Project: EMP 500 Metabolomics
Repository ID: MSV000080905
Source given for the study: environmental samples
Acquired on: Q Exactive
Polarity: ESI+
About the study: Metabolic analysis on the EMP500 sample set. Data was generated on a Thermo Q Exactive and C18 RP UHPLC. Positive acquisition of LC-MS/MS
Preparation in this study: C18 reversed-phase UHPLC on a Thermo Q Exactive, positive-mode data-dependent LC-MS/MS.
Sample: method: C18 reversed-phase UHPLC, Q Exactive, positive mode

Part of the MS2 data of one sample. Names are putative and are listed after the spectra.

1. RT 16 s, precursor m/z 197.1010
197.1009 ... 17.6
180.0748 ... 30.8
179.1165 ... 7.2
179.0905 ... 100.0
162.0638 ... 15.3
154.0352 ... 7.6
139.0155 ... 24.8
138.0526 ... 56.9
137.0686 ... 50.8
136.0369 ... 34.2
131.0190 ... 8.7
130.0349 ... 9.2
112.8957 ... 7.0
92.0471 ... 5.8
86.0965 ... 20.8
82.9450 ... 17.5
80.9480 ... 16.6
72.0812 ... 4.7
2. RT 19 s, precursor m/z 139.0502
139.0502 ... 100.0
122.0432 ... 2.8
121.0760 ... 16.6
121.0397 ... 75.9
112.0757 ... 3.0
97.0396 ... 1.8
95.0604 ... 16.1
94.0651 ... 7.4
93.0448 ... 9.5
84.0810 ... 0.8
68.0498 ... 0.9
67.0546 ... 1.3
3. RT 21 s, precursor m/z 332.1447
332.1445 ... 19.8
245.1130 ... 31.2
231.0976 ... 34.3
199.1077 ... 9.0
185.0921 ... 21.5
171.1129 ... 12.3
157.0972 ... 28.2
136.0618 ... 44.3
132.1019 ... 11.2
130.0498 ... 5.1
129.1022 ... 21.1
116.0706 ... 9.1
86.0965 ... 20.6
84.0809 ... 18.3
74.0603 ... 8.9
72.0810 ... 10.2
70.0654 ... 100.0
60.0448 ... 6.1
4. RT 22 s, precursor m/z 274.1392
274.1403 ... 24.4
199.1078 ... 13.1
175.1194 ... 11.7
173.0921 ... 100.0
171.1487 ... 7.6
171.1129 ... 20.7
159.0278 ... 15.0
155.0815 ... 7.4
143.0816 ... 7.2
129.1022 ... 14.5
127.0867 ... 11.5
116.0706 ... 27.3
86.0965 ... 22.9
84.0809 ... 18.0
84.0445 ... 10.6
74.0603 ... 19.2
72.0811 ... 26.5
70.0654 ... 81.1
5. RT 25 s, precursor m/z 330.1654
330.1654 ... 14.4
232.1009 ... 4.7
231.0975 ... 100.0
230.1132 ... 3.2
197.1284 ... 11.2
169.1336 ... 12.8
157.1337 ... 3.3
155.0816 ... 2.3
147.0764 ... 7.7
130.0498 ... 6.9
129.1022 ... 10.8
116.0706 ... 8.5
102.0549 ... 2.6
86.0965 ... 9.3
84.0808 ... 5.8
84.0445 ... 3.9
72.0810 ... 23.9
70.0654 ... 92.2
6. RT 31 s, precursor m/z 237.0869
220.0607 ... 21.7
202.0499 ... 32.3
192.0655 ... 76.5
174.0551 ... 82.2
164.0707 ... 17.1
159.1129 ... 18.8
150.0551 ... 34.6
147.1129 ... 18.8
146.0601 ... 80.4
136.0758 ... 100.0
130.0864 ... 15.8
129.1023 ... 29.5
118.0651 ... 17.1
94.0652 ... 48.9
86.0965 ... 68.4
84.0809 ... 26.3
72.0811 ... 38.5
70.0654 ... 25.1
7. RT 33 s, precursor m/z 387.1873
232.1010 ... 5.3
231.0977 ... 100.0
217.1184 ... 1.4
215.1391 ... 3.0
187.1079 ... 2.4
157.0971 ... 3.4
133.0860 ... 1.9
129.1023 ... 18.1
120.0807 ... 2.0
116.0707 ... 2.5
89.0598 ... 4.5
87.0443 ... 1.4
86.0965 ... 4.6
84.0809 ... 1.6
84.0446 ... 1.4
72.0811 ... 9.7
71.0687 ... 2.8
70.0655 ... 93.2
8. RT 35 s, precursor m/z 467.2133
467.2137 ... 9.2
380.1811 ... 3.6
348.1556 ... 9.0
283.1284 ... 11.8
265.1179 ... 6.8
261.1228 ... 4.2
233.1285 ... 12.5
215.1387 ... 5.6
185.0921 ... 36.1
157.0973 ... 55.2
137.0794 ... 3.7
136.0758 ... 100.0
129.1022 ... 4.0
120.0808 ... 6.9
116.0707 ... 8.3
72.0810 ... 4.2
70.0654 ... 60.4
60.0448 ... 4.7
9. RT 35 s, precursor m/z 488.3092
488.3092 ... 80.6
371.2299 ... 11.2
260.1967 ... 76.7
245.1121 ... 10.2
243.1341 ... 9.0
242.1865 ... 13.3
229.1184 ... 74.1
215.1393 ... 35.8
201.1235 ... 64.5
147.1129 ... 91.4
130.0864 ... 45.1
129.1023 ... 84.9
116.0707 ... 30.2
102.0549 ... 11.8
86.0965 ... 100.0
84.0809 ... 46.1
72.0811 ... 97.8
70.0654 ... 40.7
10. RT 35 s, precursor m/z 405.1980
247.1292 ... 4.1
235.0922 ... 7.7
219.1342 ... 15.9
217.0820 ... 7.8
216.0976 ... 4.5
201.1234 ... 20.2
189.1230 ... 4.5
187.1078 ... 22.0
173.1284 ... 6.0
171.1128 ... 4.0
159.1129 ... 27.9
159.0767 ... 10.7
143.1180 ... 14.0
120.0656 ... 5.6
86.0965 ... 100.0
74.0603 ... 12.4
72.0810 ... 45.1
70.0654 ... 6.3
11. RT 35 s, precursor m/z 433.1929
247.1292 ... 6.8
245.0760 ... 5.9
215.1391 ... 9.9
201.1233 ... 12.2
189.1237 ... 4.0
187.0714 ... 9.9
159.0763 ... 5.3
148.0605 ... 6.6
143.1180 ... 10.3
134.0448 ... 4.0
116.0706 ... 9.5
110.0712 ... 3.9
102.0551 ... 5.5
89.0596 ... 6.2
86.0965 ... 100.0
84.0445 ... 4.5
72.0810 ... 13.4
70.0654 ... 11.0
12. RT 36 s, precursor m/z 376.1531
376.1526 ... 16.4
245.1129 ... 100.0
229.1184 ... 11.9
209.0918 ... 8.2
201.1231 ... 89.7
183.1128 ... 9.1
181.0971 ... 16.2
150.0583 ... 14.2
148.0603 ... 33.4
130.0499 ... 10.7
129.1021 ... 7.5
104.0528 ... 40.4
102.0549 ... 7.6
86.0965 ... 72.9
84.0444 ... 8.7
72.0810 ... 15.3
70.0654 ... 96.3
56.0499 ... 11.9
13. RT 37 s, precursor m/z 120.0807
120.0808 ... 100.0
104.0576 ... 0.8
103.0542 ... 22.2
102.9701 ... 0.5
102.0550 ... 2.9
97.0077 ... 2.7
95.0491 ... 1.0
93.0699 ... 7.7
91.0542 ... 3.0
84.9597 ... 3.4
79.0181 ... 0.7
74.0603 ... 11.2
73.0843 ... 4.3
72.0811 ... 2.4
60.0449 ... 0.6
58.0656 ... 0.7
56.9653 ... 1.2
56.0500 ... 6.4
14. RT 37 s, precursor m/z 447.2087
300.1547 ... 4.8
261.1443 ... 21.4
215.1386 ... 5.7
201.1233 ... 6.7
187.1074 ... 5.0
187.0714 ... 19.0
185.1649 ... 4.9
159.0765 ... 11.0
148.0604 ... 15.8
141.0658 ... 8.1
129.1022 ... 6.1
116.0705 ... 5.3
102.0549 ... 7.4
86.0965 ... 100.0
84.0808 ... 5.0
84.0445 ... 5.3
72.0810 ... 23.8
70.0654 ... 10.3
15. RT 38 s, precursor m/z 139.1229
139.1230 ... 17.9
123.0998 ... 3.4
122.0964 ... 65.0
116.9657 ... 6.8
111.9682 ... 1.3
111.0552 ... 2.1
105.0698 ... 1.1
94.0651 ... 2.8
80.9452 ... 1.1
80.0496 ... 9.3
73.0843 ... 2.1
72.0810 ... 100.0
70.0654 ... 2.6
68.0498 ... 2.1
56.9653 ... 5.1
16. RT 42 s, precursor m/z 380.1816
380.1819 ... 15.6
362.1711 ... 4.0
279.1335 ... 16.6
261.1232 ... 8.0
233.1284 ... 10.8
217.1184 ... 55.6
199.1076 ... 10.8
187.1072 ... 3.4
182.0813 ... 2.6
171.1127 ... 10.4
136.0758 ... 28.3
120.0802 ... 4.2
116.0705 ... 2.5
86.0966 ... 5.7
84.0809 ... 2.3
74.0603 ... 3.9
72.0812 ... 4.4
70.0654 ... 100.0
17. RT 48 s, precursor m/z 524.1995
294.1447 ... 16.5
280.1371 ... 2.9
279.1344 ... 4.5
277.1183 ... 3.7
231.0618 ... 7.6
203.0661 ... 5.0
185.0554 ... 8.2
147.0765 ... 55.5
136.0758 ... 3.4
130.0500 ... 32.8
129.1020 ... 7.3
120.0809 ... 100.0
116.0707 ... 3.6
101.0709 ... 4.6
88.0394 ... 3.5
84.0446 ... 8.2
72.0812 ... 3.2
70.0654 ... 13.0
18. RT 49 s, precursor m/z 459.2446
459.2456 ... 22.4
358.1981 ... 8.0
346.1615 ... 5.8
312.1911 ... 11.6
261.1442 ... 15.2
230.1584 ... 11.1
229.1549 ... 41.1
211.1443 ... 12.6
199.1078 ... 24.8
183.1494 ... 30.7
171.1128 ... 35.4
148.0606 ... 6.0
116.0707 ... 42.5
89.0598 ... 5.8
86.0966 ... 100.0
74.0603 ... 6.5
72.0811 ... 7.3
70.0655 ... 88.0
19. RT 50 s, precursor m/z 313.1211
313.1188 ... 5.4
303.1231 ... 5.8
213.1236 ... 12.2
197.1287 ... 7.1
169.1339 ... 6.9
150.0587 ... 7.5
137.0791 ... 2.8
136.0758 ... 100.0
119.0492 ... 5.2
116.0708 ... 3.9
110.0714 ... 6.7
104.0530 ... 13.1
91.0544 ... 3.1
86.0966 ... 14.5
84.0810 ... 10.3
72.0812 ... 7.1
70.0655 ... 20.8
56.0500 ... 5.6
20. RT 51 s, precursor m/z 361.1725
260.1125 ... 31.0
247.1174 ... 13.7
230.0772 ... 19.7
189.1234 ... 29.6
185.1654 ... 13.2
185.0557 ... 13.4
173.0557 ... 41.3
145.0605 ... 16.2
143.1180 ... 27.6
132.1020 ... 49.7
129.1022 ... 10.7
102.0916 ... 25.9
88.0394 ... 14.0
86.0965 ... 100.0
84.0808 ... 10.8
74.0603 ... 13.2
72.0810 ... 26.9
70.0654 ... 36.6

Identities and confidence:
1 (197.1010): Tentative: Arginine (C6H14N4O2, [M+Na]+), N=C(N)NCCCC(N)C(=O)O, or a close isomer.
Peak formulas, by exact mass: m/z 197.1009 C6H14N4NaO2+ (precursor); m/z 180.0748 C6H11N3NaO2+ (NH3 lost); m/z 179.0905 C6H12N4NaO+ (H2O lost); m/z 138.0526 C5H9NNaO2+ (CH5N3 lost); m/z 137.0686 C5H10N2NaO+ (CH4N2O lost)
2 (139.0502): [M+H]+ of Urocanic acid (C6H6N2O2); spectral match. O=C(O)C=Cc1cnc[nH]1.
Peak formulas, by exact mass: m/z 139.0502 C6H7N2O2+ (precursor); m/z 121.0397 C6H5N2O+ (H2O lost); m/z 97.0396 C4H5N2O+ (C2H2O lost); m/z 95.0604 C5H7N2+ (CO2 lost); m/z 93.0448 C5H5N2+ (CH2O2 lost); m/z 68.0498 C4H6N+ (C2HNO2 lost)
3 (332.1447): Likely formula C13H21N3O7 ([M+H]+, ion C13H22N3O7+).
Peak formulas, by exact mass: m/z 332.1445 C13H22N3O7+ (precursor); m/z 245.1130 C10H17N2O5+ (C3H5NO2 lost); m/z 231.0976 C9H15N2O5+; m/z 199.1077 C9H15N2O3+; m/z 185.0921 C8H13N2O3+; m/z 171.1129 C8H15N2O2+; m/z 157.0972 C7H13N2O2+; m/z 132.1019 C6H14NO2+; m/z 130.0498 C5H8NO3+; m/z 129.1022 C6H13N2O+; m/z 116.0706 C5H10NO2+; m/z 86.0965 C5H12N+; m/z 84.0809 C5H10N+; m/z 74.0603 C3H8NO+; m/z 72.0810 C4H10N+; m/z 70.0654 C4H8N+; m/z 60.0448 C2H6NO+
4 (274.1392): Likely formula C11H19N3O5 ([M+H]+, ion C11H20N3O5+). Likely class: Carboxylic acids and derivatives. Confidence 0.98.
Peak formulas, by exact mass: m/z 274.1403 C11H20N3O5+ (precursor); m/z 199.1078 C9H15N2O3+ (C2H5NO2 lost); m/z 173.0921 C7H13N2O3+; m/z 171.1487 C9H19N2O+; m/z 171.1129 C8H15N2O2+; m/z 159.0278 C4H5N3O4+•; m/z 155.0815 C7H11N2O2+; m/z 143.0816 C6H11N2O2+; m/z 129.1022 C6H13N2O+; m/z 127.0867 C6H11N2O+; m/z 116.0706 C5H10NO2+; m/z 86.0965 C5H12N+; m/z 84.0809 C5H10N+; m/z 84.0445 C4H6NO+; m/z 74.0603 C3H8NO+; m/z 72.0811 C4H10N+; m/z 70.0654 C4H8N+
Candidates for C11H19N3O5 [M+H]+, with the chance of each: Thr-Pro-Gly, CC(O)C(N)C(=O)N1CCCC1C(=O)NCC(=O)O (0.35); other (0.65)
5 (330.1654): Likely formula C14H23N3O6 ([M+H]+, ion C14H24N3O6+). Confidence 0.98.
Peak formulas, by exact mass: m/z 330.1654 C14H24N3O6+ (precursor); m/z 231.0975 C9H15N2O5+ (C5H9NO lost); m/z 197.1284 C10H17N2O2+; m/z 169.1336 C9H17N2O+; m/z 147.0764 C5H11N2O3+; m/z 130.0498 C5H8NO3+; m/z 129.1022 C6H13N2O+; m/z 116.0706 C5H10NO2+; m/z 86.0965 C5H12N+; m/z 84.0808 C5H10N+; m/z 72.0810 C4H10N+; m/z 70.0654 C4H8N+
Candidates for C14H23N3O6 [M+H]+, with the chance of each: Val-Pro-Asp, CC(C)C(N)C(=O)N1CCCC1C(=O)NC(CC(=O)O)C(=O)O (0.43); other (0.57)
6 (237.0869): Level 3: C11H12N2O4 | [M+H]+ | Formylkynurenine or isomer | N(C=O)c1ccccc1C(=O)CC(N)C(=O)O.
Peak formulas, by exact mass: m/z 220.0607 C11H10NO4+ (NH3 lost); m/z 202.0499 C11H8NO3+ (H2O + NH3 lost); m/z 192.0655 C10H10NO3+ (CH3NO lost); m/z 174.0551 C10H8NO2+ (CH5NO2 lost); m/z 164.0707 C9H10NO2+ (C2H3NO2 lost); m/z 150.0551 C8H8NO2+ (C3H5NO2 lost); m/z 146.0601 C9H8NO+ (C2H5NO3 lost); m/z 136.0758 C8H10NO+; m/z 118.0651 C8H8N+; m/z 94.0652 C6H8N+; m/z 84.0809 C5H10N+; m/z 70.0654 C4H8N+
7 (387.1873): Likely formula C16H26N4O7 ([M+H]+, ion C16H27N4O7+).
Peak formulas, by exact mass: m/z 231.0977 C9H15N2O5+; m/z 129.1023 C6H13N2O+; m/z 89.0598 C4H9O2+; m/z 86.0965 C5H12N+; m/z 72.0811 C4H10N+; m/z 70.0655 C4H8N+
8 (467.2133): Likely formula C21H30N4O8 ([M+H]+, ion C21H31N4O8+). Confidence 1.00.
Peak formulas, by exact mass: m/z 467.2137 C21H31N4O8+ (precursor); m/z 348.1556 C17H22N3O5+; m/z 283.1284 C13H19N2O5+; m/z 265.1179 C13H17N2O4+; m/z 261.1228 C14H17N2O3+; m/z 233.1285 C13H17N2O2+; m/z 215.1387 C10H19N2O3+; m/z 185.0921 C8H13N2O3+; m/z 157.0973 C7H13N2O2+; m/z 136.0758 C8H10NO+; m/z 120.0808 C8H10N+; m/z 116.0707 C5H10NO2+; m/z 72.0810 C4H10N+; m/z 70.0654 C4H8N+; m/z 60.0448 C2H6NO+
Candidates for C21H30N4O8 [M+H]+, with the chance of each: CC(O)C(NC(=O)C(Cc1ccc(O)cc1)NC(=O)C1CCCN1C(=O)C(N)CO)C(=O)O (in silico) (0.20); other (0.80)
9 (488.3092): Likely formula C22H41N5O7 ([M+H]+, ion C22H42N5O7+). Likely class: Polypeptides. Confidence 0.99.
Peak formulas, by exact mass: m/z 488.3092 C22H42N5O7+ (precursor); m/z 371.2299 C17H31N4O5+; m/z 260.1967 C12H26N3O3+; m/z 243.1341 C11H19N2O4+; m/z 242.1865 C12H24N3O2+; m/z 229.1184 C10H17N2O4+; m/z 215.1393 C10H19N2O3+; m/z 201.1235 C9H17N2O3+; m/z 147.1129 C6H15N2O2+; m/z 130.0864 C6H12NO2+; m/z 129.1023 C6H13N2O+; m/z 116.0707 C5H10NO2+; m/z 102.0549 C4H8NO2+; m/z 86.0965 C5H12N+; m/z 84.0809 C5H10N+; m/z 72.0811 C4H10N+; m/z 70.0654 C4H8N+
10 (405.1980): Likely formula C16H28N4O8 ([M+H]+, ion C16H29N4O8+). Likely class: Polypeptides. Confidence 0.95.
Peak formulas, by exact mass: m/z 247.1292 C10H19N2O5+; m/z 235.0922 C8H15N2O6+; m/z 219.1342 C9H19N2O4+; m/z 217.0820 C8H13N2O5+; m/z 216.0976 C8H14N3O4+; m/z 201.1234 C9H17N2O3+; m/z 189.1230 C8H17N2O3+; m/z 187.1078 C8H15N2O3+; m/z 173.1284 C8H17N2O2+; m/z 171.1128 C8H15N2O2+; m/z 159.1129 C7H15N2O2+; m/z 159.0767 C6H11N2O3+; m/z 143.1180 C7H15N2O+; m/z 120.0656 C4H10NO3+; m/z 86.0965 C5H12N+; m/z 74.0603 C3H8NO+; m/z 72.0810 C4H10N+; m/z 70.0654 C4H8N+
11 (433.1929): Likely formula C17H28N4O9 ([M+H]+, ion C17H29N4O9+).
Peak formulas, by exact mass: m/z 247.1292 C10H19N2O5+; m/z 245.0760 C9H13N2O6+; m/z 215.1391 C10H19N2O3+; m/z 201.1233 C9H17N2O3+; m/z 187.0714 C7H11N2O4+; m/z 159.0763 C6H11N2O3+; m/z 148.0605 C5H10NO4+; m/z 143.1180 C7H15N2O+; m/z 116.0706 C5H10NO2+; m/z 102.0551 C4H8NO2+; m/z 89.0596 C4H9O2+; m/z 86.0965 C5H12N+; m/z 84.0445 C4H6NO+; m/z 72.0810 C4H10N+; m/z 70.0654 C4H8N+
12 (376.1531): Likely formula C15H25N3O6S ([M+H]+, ion C15H26N3O6S+). Confidence 0.99.
Peak formulas, by exact mass: m/z 376.1526 C15H26N3O6S+ (precursor); m/z 245.1129 C10H17N2O5+; m/z 229.1184 C10H17N2O4+; m/z 209.0918 C10H13N2O3+; m/z 201.1231 C9H17N2O3+; m/z 183.1128 C9H15N2O2+; m/z 181.0971 C9H13N2O2+; m/z 150.0583 C5H12NO2S+; m/z 148.0603 C5H10NO4+; m/z 130.0499 C5H8NO3+; m/z 129.1021 C6H13N2O+; m/z 104.0528 C4H10NS+; m/z 102.0549 C4H8NO2+; m/z 86.0965 C5H12N+; m/z 84.0444 C4H6NO+; m/z 72.0810 C4H10N+; m/z 70.0654 C4H8N+; m/z 56.0499 C3H6N+
13 (120.0807): Ion formula C8H10N+; adduct and structure open. Possibly formed in the source. Confidence 1.00.
Peak formulas, by exact mass: m/z 120.0808 C8H10N+ (precursor); m/z 103.0542 C8H7+ (NH3 lost); m/z 93.0699 C7H9+ (HCN lost); m/z 91.0542 C7H7+ (CH3N lost); m/z 56.0500 C3H6N+ (C5H4 lost)
14 (447.2087): Likely formula C18H30N4O9 ([M+H]+, ion C18H31N4O9+). Confidence 0.90.
Peak formulas, by exact mass: m/z 300.1547 C13H22N3O5+; m/z 261.1443 C11H21N2O5+; m/z 215.1386 C10H19N2O3+; m/z 201.1233 C9H17N2O3+; m/z 187.1074 C8H15N2O3+; m/z 187.0714 C7H11N2O4+; m/z 185.1649 C10H21N2O+; m/z 159.0765 C6H11N2O3+; m/z 148.0604 C5H10NO4+; m/z 141.0658 C6H9N2O2+; m/z 129.1022 C6H13N2O+; m/z 116.0705 C5H10NO2+; m/z 102.0549 C4H8NO2+; m/z 86.0965 C5H12N+; m/z 84.0808 C5H10N+; m/z 84.0445 C4H6NO+; m/z 72.0810 C4H10N+; m/z 70.0654 C4H8N+
15 (139.1229): Ion formula C8H15N2+; adduct and structure open. Confidence 0.99.
Peak formulas, by exact mass: m/z 139.1230 C8H15N2+ (precursor); m/z 122.0964 C8H12N+ (NH3 lost); m/z 80.0496 C5H6N+ (C3H9N lost); m/z 72.0810 C4H10N+ (C4H5N lost)
16 (380.1816): Likely formula C18H25N3O6 ([M+H]+, ion C18H26N3O6+).
Peak formulas, by exact mass: m/z 380.1819 C18H26N3O6+ (precursor); m/z 362.1711 C18H24N3O5+ (H2O lost); m/z 279.1335 C14H19N2O4+; m/z 261.1232 C14H17N2O3+; m/z 233.1284 C13H17N2O2+; m/z 217.1184 C9H17N2O4+; m/z 199.1076 C9H15N2O3+; m/z 171.1127 C8H15N2O2+; m/z 136.0758 C8H10NO+; m/z 120.0802 C8H10N+; m/z 86.0966 C5H12N+; m/z 72.0812 C4H10N+; m/z 70.0654 C4H8N+
Candidates for C18H25N3O6 [M+H]+, with the chance of each: Tyr-Pro-Thr, CC(O)C(NC(=O)C1CCCN1C(=O)C(N)Cc1ccc(O)cc1)C(=O)O (0.49); Thr-Pro-Tyr, CC(O)C(N)C(=O)N1CCCC1C(=O)NC(Cc1ccc(O)cc1)C(=O)O (0.04); other (0.47)
17 (524.1995): Likely formula C22H29N5O10 ([M+H]+, ion C22H30N5O10+). Confidence 0.99.
Peak formulas, by exact mass: m/z 294.1447 C14H20N3O4+; m/z 279.1344 C14H19N2O4+; m/z 231.0618 C8H11N2O6+; m/z 203.0661 C7H11N2O5+; m/z 185.0554 C7H9N2O4+; m/z 147.0765 C5H11N2O3+; m/z 130.0500 C5H8NO3+; m/z 129.1020 C6H13N2O+; m/z 120.0809 C8H10N+; m/z 101.0709 C4H9N2O+; m/z 84.0446 C4H6NO+; m/z 70.0654 C4H8N+
Candidates for C22H29N5O10 [M+H]+, with the chance of each: NC(=O)CCC(NC(=O)C(Cc1ccccc1)NC(=O)C(CC(=O)O)NC(=O)C(N)CC(=O)O)C(=O)O (in silico) (0.17); Asp-Phe-Asp-Gln, NC(=O)CCC(NC(=O)C(CC(=O)O)NC(=O)C(Cc1ccccc1)NC(=O)C(N)CC(=O)O)C(=O)O (0.11); other (0.72)
18 (459.2446): Likely formula C20H34N4O8 ([M+H]+, ion C20H35N4O8+).
Peak formulas, by exact mass: m/z 459.2456 C20H35N4O8+ (precursor); m/z 358.1981 C16H28N3O6+; m/z 346.1615 C14H24N3O7+; m/z 312.1911 C15H26N3O4+; m/z 261.1442 C11H21N2O5+; m/z 229.1549 C11H21N2O3+; m/z 211.1443 C11H19N2O2+; m/z 199.1078 C9H15N2O3+; m/z 183.1494 C10H19N2O+; m/z 171.1128 C8H15N2O2+; m/z 148.0606 C5H10NO4+; m/z 116.0707 C5H10NO2+; m/z 89.0598 C4H9O2+; m/z 86.0966 C5H12N+; m/z 74.0603 C3H8NO+; m/z 72.0811 C4H10N+; m/z 70.0655 C4H8N+
19 (313.1211): Likely formula C14H20N2O4S ([M+H]+, ion C14H21N2O4S+).
Peak formulas, by exact mass: m/z 313.1188 C14H21N2O4S+ (precursor); m/z 213.1236 C10H17N2O3+ (C4H4OS lost); m/z 197.1287 C10H17N2O2+; m/z 169.1339 C9H17N2O+; m/z 150.0587 C5H12NO2S+; m/z 136.0758 C8H10NO+; m/z 119.0492 C8H7O+; m/z 104.0530 C4H10NS+; m/z 86.0966 C5H12N+; m/z 84.0810 C5H10N+; m/z 72.0812 C4H10N+; m/z 70.0655 C4H8N+; m/z 56.0500 C3H6N+
Candidates for C14H20N2O4S [M+H]+, with the chance of each: Methionyl-tyrosine, CSCCC(N)C(=O)NC(Cc1ccc(O)cc1)C(=O)O (0.49); Tyr-Met, CSCCC(NC(=O)C(N)Cc1ccc(O)cc1)C(=O)O (0.04); other (0.47)
20 (361.1725): Likely formula C14H24N4O7 ([M+H]+, ion C14H25N4O7+).
Peak formulas, by exact mass: m/z 260.1125 C11H18NO6+; m/z 247.1174 C11H19O6+; m/z 230.0772 C8H12N3O5+; m/z 189.1234 C8H17N2O3+; m/z 185.1654 C10H21N2O+; m/z 185.0557 C7H9N2O4+; m/z 173.0557 C6H9N2O4+; m/z 145.0605 C5H9N2O3+; m/z 143.1180 C7H15N2O+; m/z 132.1020 C6H14NO2+; m/z 129.1022 C6H13N2O+; m/z 102.0916 C5H12NO+; m/z 88.0394 C3H6NO2+; m/z 86.0965 C5H12N+; m/z 84.0808 C5H10N+; m/z 74.0603 C3H8NO+; m/z 72.0810 C4H10N+; m/z 70.0654 C4H8N+
